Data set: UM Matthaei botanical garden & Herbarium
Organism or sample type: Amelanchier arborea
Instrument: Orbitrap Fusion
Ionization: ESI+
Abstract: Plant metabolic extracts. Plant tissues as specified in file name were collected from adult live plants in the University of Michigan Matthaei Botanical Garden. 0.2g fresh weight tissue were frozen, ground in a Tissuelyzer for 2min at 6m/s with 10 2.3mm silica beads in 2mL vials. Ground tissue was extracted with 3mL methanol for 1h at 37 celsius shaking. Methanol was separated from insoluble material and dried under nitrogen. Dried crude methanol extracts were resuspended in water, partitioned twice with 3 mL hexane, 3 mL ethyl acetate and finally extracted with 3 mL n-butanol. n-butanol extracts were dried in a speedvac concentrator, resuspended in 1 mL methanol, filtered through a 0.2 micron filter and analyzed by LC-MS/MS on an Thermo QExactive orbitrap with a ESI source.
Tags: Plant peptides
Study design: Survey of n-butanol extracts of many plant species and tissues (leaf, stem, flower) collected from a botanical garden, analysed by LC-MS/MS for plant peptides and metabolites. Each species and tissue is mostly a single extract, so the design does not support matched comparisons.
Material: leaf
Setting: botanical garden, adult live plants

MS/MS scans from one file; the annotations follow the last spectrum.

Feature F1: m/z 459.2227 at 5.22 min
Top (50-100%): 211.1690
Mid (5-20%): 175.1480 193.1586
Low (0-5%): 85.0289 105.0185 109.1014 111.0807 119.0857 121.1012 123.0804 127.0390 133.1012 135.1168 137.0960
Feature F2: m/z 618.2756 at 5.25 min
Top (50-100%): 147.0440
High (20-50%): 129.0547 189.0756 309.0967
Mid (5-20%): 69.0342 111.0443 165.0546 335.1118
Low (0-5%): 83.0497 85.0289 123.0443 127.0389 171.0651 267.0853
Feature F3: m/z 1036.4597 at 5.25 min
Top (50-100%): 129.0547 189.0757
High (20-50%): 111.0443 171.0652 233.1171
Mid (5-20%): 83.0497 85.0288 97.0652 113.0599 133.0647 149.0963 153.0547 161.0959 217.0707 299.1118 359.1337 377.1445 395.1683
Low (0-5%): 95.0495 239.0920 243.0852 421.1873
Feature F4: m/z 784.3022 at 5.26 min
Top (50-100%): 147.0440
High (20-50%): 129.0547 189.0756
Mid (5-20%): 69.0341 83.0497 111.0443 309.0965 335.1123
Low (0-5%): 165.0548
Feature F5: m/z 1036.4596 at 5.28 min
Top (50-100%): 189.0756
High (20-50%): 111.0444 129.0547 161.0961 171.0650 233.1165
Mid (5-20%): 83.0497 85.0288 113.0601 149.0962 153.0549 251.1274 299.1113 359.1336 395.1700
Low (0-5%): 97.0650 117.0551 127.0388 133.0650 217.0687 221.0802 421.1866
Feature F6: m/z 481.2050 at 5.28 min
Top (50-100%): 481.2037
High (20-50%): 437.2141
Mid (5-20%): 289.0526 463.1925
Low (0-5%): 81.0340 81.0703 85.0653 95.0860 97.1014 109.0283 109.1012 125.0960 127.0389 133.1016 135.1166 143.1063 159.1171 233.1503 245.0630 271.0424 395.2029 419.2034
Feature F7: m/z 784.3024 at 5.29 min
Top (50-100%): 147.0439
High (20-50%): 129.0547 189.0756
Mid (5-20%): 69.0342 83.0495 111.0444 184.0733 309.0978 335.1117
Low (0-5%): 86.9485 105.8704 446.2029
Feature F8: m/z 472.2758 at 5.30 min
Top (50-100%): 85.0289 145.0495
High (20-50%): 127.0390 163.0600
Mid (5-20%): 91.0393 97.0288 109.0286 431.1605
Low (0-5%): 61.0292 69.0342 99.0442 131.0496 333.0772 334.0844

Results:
F1 (459.2227): Fragments: 211.1690 C13H23O2+, 193.1586 C13H21O+. The ion is C22H35O10+.
F2 (618.2756): C28H44NO14+; most likely C28H40O14 as [M+NH4]+. No structure assigned.
F3 (1036.4597): Fragments: 233.1171 C14H17O3+, 189.0757 C8H13O5+, 129.0547 C6H9O3+, 111.0443 C6H7O2+. C47H74NO24+; most likely C47H70O24 as [M+NH4]+. No structure assigned.
F4 (784.3022): C36H50NO18+; most likely C36H46O18 as [M+NH4]+. No structure assigned.
F5 (1036.4596): Fragments: 189.0756 C8H13O5+, 129.0547 C6H9O3+. C47H74NO24+; most likely C47H70O24 as [M+NH4]+. No structure assigned.
F6 (481.2050): Main product ions: 463.1925 C22H32NaO9+, 437.2141 C21H34NaO8+, 395.2029 C19H32NaO7+, 289.0526 C9H14NaO9+, 97.1014 C7H13+, 95.0860 C7H11+. C22H34NaO10+; most likely C22H34O10 as [M+Na]+. No structure assigned.
Possible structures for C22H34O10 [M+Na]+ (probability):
- CC1=CC(O)CC(C)(C)C1C=CC(C)OC1OC(COC(=O)CC(=O)O)C(O)C(O)C1O (in silico) (10%)
- CC1=C(C=CC(C)O)C(C)(C)CC(OC2OC(COC(=O)CC(=O)O)C(O)C(O)C2O)C1 (in silico) (4%)
- something else (86%)
F7 (784.3024): Assigned ions: 189.0756 C8H13O5+, 147.0439 C9H7O2+, 129.0547 C6H9O3+, 111.0444 C6H7O2+. C36H50NO18+; most likely C36H46O18 as [M+NH4]+. No structure assigned.
F8 (472.2758): Peaks explained: 145.0495 C6H9O4+, 127.0390 C6H7O3+, 85.0289 C4H5O2+. C20H42NO11+; most likely C20H38O11 as [M+NH4]+. No structure assigned.
Possible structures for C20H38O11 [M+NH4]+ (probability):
- CCCCCCCCOC1OC(CO)C(OC2OC(CO)C(O)C(O)C2O)C(O)C1O (18%)
- something else (82%)
